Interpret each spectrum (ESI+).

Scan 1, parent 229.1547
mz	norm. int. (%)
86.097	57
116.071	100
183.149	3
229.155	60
The ion is C11H21N2O3+. Likely class: Carboxylic acids and derivatives. Possibly formed in the source. Eluted at 2.0 min.

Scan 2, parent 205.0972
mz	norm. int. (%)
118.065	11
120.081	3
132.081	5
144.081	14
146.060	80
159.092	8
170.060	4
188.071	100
Peaks explained: 188.071 C11H10NO2+, 146.060 C9H8NO+, 144.081 C10H10N+, 118.065 C8H8N+. Neutral formula C11H12N2O2 ([M+H]+); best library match Tryptophan, SMILES NC(Cc1c[nH]c2ccccc12)C(=O)O. The isomer O=C(O)CNCc1c[nH]c2ccccc12 fits about as well. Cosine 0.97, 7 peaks. Eluted at 2.0 min.

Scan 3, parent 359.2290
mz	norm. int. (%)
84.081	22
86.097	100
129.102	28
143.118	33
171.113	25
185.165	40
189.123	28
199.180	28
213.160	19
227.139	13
Main product ions: 185.165 C10H21N2O+, 143.118 C7H15N2O+, 86.097 C5H12N+. C16H31N4O5+; most likely C16H30N4O5 as [M+H]+. No structure assigned. Eluted at 2.1 min.

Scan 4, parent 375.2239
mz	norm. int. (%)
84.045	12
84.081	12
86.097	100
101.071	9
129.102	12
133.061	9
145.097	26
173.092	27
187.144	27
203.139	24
Peaks explained: 187.144 C9H19N2O2+, 173.092 C7H13N2O3+, 86.097 C5H12N+. C16H31N4O6+; most likely C16H30N4O6 as [M+H]+. No structure assigned. Likely class: Polypeptides. Eluted at 2.1 min.

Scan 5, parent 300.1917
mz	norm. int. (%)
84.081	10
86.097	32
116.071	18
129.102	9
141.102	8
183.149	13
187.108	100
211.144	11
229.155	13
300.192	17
Peaks explained: 187.108 C8H15N2O3+, 183.149 C10H19N2O+, 116.071 C5H10NO2+, 86.097 C5H12N+. C14H26N3O4+; most likely C14H25N3O4 as [M+H]+. No structure assigned. Eluted at 2.1 min.

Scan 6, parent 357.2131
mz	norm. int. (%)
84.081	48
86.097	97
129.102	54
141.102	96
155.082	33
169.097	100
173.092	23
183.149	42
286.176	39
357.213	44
Assigned ions: 169.097 C8H13N2O2+, 141.102 C7H13N2O+, 86.097 C5H12N+, 84.081 C5H10N+. C16H29N4O5+; most likely C16H28N4O5 as [M+H]+. No structure assigned. Likely class: Polypeptides. Eluted at 2.1 min.

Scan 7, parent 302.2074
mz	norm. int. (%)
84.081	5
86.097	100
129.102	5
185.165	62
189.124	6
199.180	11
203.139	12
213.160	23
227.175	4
Fragments: 213.160 C11H21N2O2+, 203.139 C9H19N2O3+, 199.180 C11H23N2O+, 189.124 C8H17N2O3+, 185.165 C10H21N2O+, 86.097 C5H12N+. C14H28N3O4+; most likely C14H27N3O4 as [M+H]+. No structure assigned. Eluted at 2.1 min.

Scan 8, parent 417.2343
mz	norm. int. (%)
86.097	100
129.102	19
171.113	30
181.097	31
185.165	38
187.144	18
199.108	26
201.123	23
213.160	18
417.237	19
Assigned ions: 185.165 C10H21N2O+, 86.097 C5H12N+. C18H33N4O7+; most likely C18H32N4O7 as [M+H]+. No structure assigned. Eluted at 2.1 min.

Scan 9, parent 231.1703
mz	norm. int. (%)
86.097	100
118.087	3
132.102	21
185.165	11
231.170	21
The ion is C11H23N2O3+. Likely class: Carboxylic acids and derivatives. Possibly formed in the source. Eluted at 2.1 min.

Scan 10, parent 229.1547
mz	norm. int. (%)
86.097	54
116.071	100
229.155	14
Main product ions: 116.071 C5H10NO2+, 86.097 C5H12N+. C11H21N2O3+; most likely C11H20N2O3 as [M+H]+. No structure assigned. Eluted at 2.1 min.
Structure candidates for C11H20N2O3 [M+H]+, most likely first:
- H-Ile-Pro-OH, CCC(C)C(N)C(=O)N1CCCC1C(=O)O, p=0.29
- Leucylproline, CC(C)CC(N)C(=O)N1CCCC1C(=O)O, p=0.17
- not listed, p=0.54

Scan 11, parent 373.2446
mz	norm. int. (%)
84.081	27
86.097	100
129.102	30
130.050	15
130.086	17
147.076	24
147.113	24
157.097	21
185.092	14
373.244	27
Assigned ions: 147.113 C6H15N2O2+, 147.076 C5H11N2O3+, 86.097 C5H12N+, 84.081 C5H10N+. C17H33N4O5+; most likely C17H32N4O5 as [M+H]+. No structure assigned. Eluted at 2.2 min.

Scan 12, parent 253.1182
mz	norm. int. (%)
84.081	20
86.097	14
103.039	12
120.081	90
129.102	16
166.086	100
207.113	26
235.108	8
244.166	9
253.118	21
Fragments: 207.113 C11H15N2O2+, 166.086 C9H12NO2+, 84.081 C5H10N+. C12H16N2O4, [M+H]+: Ser-phe or an isomer (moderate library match). NC(CO)C(=O)NC(Cc1ccccc1)C(=O)O. Eluted at 2.2 min.

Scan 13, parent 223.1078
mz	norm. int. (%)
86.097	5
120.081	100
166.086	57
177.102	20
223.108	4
Neutral losses: CH2O2 (formic acid (or H2O + CO)) to 177.102. Level 2: Glycyl-L-phenylalanine | C11H14N2O3 | [M+H]+ | NCC(=O)NC(Cc1ccccc1)C(=O)O. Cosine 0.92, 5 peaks. Eluted at 2.2 min.

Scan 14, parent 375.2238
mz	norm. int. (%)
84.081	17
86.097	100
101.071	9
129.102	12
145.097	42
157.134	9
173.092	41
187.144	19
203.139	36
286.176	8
Peaks explained: 203.139 C9H19N2O3+, 187.144 C9H19N2O2+, 173.092 C7H13N2O3+, 145.097 C6H13N2O2+, 86.097 C5H12N+, 84.081 C5H10N+. C16H31N4O6+; most likely C16H30N4O6 as [M+H]+. No structure assigned. Eluted at 2.2 min.

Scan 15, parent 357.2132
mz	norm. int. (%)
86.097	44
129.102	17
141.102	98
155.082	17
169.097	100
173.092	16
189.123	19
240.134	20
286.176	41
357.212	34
Main product ions: 169.097 C8H13N2O2+, 141.102 C7H13N2O+, 86.097 C5H12N+. C16H29N4O5+; most likely C16H28N4O5 as [M+H]+. No structure assigned. Eluted at 2.2 min.

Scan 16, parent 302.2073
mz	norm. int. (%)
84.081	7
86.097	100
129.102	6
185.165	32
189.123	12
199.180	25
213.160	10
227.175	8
Fragment formulas: 199.180 C11H23N2O+, 185.165 C10H21N2O+, 86.097 C5H12N+. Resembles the [M+H]+ spectrum of H-Leu-Ile-OH (CCC(C)C(NC(=O)C(N)CC(C)C)C(=O)O, m/z 245.1860); the precursor differs by +C2H3NO. Ion C14H28N3O4+, neutral C14H27N3O4. The formula is firmer than the structure. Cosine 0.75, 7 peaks. Eluted at 2.2 min.

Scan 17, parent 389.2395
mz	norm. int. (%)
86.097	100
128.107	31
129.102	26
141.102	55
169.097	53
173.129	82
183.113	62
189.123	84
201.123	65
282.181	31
Main product ions: 189.123 C8H17N2O3+, 173.129 C8H17N2O2+, 86.097 C5H12N+. C17H33N4O6+; most likely C17H32N4O6 as [M+H]+. No structure assigned. Eluted at 2.2 min.

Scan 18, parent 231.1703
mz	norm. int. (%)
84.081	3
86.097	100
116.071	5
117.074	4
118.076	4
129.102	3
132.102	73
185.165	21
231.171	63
Assigned ions: 185.165 C10H21N2O+, 132.102 C6H14NO2+, 116.071 C5H10NO2+, 86.097 C5H12N+. The ion is C11H23N2O3+. Possibly formed in the source. Eluted at 2.2 min.

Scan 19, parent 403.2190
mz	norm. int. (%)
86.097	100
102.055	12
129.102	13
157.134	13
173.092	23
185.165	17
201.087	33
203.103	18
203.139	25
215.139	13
Fragment formulas: 201.087 C8H13N2O4+, 86.097 C5H12N+. C17H31N4O7+; most likely C17H30N4O7 as [M+H]+. No structure assigned. Eluted at 2.2 min.

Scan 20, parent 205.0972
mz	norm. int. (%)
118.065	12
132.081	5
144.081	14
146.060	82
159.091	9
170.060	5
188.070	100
[M+H]+ of Tryptophan (C11H12N2O2); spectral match. NC(Cc1c[nH]c2ccccc12)C(=O)O Ambiguous: O=C(O)CNCc1c[nH]c2ccccc12 fits too. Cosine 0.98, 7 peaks. Eluted at 2.3 min.

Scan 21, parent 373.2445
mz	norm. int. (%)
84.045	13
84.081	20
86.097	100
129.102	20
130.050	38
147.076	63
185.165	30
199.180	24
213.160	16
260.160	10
Peaks explained: 147.076 C5H11N2O3+, 130.050 C5H8NO3+, 86.097 C5H12N+. C17H33N4O5+; most likely C17H32N4O5 as [M+H]+. No structure assigned. Eluted at 2.3 min.

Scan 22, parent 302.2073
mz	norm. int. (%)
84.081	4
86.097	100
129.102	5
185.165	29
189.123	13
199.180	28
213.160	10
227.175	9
Peaks explained: 227.175 C12H23N2O2+, 213.160 C11H21N2O2+, 199.180 C11H23N2O+, 189.123 C8H17N2O3+, 185.165 C10H21N2O+, 86.097 C5H12N+. C14H28N3O4+; most likely C14H27N3O4 as [M+H]+. No structure assigned. Eluted at 2.3 min.

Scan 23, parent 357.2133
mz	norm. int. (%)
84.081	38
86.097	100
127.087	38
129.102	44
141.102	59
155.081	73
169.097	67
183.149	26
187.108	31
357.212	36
Fragments: 169.097 C8H13N2O2+, 155.081 C7H11N2O2+, 141.102 C7H13N2O+, 86.097 C5H12N+. C16H29N4O5+; most likely C16H28N4O5 as [M+H]+. No structure assigned. Eluted at 2.3 min.

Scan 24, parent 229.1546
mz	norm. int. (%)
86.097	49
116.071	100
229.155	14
Main product ions: 116.071 C5H10NO2+, 86.097 C5H12N+. C11H21N2O3+; most likely C11H20N2O3 as [M+H]+. No structure assigned. Eluted at 2.3 min.
Structure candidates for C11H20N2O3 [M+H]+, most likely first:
- H-Ile-Pro-OH, CCC(C)C(N)C(=O)N1CCCC1C(=O)O, p=0.29
- Leucylproline, CC(C)CC(N)C(=O)N1CCCC1C(=O)O, p=0.17
- not listed, p=0.54

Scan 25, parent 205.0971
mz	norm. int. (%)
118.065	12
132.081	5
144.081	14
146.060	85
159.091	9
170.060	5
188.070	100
Main product ions: 188.070 C11H10NO2+, 146.060 C9H8NO+. [M+H]+, C11H12N2O2, NC(Cc1c[nH]c2ccccc12)C(=O)O, Tryptophan [level 2] Ambiguous: O=C(O)CNCc1c[nH]c2ccccc12 fits too. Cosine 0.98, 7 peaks. Eluted at 2.4 min.

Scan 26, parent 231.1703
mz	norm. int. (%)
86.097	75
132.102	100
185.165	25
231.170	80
Fragments: 185.165 C10H21N2O+, 132.102 C6H14NO2+, 86.097 C5H12N+. C11H23N2O3+; most likely C11H22N2O3 as [M+H]+. No structure assigned. Likely class: Carboxylic acids and derivatives. Eluted at 2.4 min.
Structure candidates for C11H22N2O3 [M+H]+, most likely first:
- Valylleucine, CC(C)CC(NC(=O)C(N)C(C)C)C(=O)O, p=0.25
- ValylIsoleucine, CCC(C)C(NC(=O)C(N)C(C)C)C(=O)O, p=0.17
- not listed, p=0.58

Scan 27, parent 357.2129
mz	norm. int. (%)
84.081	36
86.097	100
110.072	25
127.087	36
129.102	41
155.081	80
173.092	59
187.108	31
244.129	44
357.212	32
Fragment formulas: 244.129 C10H18N3O4+, 173.092 C7H13N2O3+, 155.081 C7H11N2O2+, 86.097 C5H12N+. C16H29N4O5+; most likely C16H28N4O5 as [M+H]+. No structure assigned. Eluted at 2.4 min.
Structure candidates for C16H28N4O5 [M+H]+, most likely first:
- Gln-Pro-Ile, CCC(C)C(NC(=O)C1CCCN1C(=O)C(N)CCC(N)=O)C(=O)O, p=0.10
- not listed, p=0.90

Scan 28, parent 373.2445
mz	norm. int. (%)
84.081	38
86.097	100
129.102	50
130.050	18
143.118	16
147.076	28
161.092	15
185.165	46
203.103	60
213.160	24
Fragment formulas: 203.103 C8H15N2O4+, 185.165 C10H21N2O+, 86.097 C5H12N+. C17H33N4O5+; most likely C17H32N4O5 as [M+H]+. No structure assigned. Eluted at 2.5 min.

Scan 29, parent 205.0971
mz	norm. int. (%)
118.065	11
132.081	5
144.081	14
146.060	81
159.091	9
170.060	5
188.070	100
Fragment formulas: 188.070 C11H10NO2+, 146.060 C9H8NO+, 144.081 C10H10N+, 118.065 C8H8N+. [M+H]+ of Tryptophan (C11H12N2O2); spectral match. c1cccc2c(CC(N)C(=O)O)c[nH]c12 Alternative with the same formula: O=C(O)CNCc1c[nH]c2ccccc12. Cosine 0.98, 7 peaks. Eluted at 2.5 min.

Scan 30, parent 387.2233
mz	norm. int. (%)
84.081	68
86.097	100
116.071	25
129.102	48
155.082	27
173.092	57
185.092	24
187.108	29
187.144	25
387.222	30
Peaks explained: 173.092 C7H13N2O3+, 86.097 C5H12N+, 84.081 C5H10N+. Best ion formula, uncertain: C17H31N4O6+. Eluted at 2.5 min.

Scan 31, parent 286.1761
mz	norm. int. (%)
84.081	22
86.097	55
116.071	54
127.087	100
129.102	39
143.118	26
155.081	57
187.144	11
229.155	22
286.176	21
C13H24N3O4+; most likely C13H23N3O4 as [M+H]+. No structure assigned. Eluted at 2.6 min.
Structure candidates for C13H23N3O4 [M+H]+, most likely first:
- Gly-Leu-Pro, CC(C)CC(NC(=O)CN)C(=O)N1CCCC1C(=O)O, p=0.15
- Gly-Ile-Pro, CCC(C)C(NC(=O)CN)C(=O)N1CCCC1C(=O)O, p=0.05
- not listed, p=0.80

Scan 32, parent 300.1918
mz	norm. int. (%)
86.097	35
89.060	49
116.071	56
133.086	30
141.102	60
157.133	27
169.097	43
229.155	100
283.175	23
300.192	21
Fragments: 229.155 C11H21N2O3+, 141.102 C7H13N2O+, 116.071 C5H10NO2+. C14H26N3O4+; most likely C14H25N3O4 as [M+H]+. No structure assigned. Eluted at 2.6 min.
Structure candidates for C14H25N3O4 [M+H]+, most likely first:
- Ala-Pro-Ile, CCC(C)C(NC(=O)C1CCCN1C(=O)C(C)N)C(=O)O, p=0.16
- Ala-Pro-Leu, CC(C)CC(NC(=O)C1CCCN1C(=O)C(C)N)C(=O)O, p=0.04
- not listed, p=0.80

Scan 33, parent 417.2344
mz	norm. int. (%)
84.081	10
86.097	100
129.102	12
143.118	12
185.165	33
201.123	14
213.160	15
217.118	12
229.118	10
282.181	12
Fragment formulas: 217.118 C9H17N2O4+, 213.160 C11H21N2O2+, 201.123 C9H17N2O3+, 185.165 C10H21N2O+, 143.118 C7H15N2O+, 86.097 C5H12N+. C18H33N4O7+; most likely C18H32N4O7 as [M+H]+. No structure assigned. Eluted at 2.6 min.

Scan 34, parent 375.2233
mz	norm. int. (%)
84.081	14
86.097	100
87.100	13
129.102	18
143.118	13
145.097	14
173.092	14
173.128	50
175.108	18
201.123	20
Peaks explained: 201.123 C9H17N2O3+, 173.128 C8H17N2O2+, 86.097 C5H12N+. C16H31N4O6+; most likely C16H30N4O6 as [M+H]+. No structure assigned. Eluted at 2.6 min.

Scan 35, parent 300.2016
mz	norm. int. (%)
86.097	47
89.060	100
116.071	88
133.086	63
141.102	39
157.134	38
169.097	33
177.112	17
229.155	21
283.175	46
Main product ions: 283.175 C12H27O7+, 133.086 C6H13O3+, 89.060 C4H9O2+. The ion is C12H30NO7+. Eluted at 2.7 min.

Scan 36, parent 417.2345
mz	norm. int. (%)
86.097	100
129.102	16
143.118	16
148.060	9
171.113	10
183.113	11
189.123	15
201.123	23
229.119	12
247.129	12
Assigned ions: 201.123 C9H17N2O3+, 86.097 C5H12N+. C18H33N4O7+; most likely C18H32N4O7 as [M+H]+. No structure assigned. Likely class: Polypeptides. Eluted at 2.7 min.

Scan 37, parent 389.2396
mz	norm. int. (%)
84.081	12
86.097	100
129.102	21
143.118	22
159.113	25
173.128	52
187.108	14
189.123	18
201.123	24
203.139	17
Fragment formulas: 173.128 C8H17N2O2+, 86.097 C5H12N+. C17H33N4O6+; most likely C17H32N4O6 as [M+H]+. No structure assigned. Eluted at 2.7 min.

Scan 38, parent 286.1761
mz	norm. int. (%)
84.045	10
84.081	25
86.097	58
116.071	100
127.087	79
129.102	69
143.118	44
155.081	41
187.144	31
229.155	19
Assigned ions: 127.087 C6H11N2O+, 116.071 C5H10NO2+, 86.097 C5H12N+. C13H24N3O4+; most likely C13H23N3O4 as [M+H]+. No structure assigned. Likely class: Carboxylic acids and derivatives. Eluted at 2.8 min.
Structure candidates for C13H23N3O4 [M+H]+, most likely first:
- Gly-Leu-Pro, CC(C)CC(NC(=O)CN)C(=O)N1CCCC1C(=O)O, p=0.15
- Gly-Ile-Pro, CCC(C)C(NC(=O)CN)C(=O)N1CCCC1C(=O)O, p=0.05
- not listed, p=0.80

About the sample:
Source given for the study: Lingulodinium
Mass spectrometer: Q Exactive
Setting: coastal pier, red tide bloom
Method: positive mode
Material: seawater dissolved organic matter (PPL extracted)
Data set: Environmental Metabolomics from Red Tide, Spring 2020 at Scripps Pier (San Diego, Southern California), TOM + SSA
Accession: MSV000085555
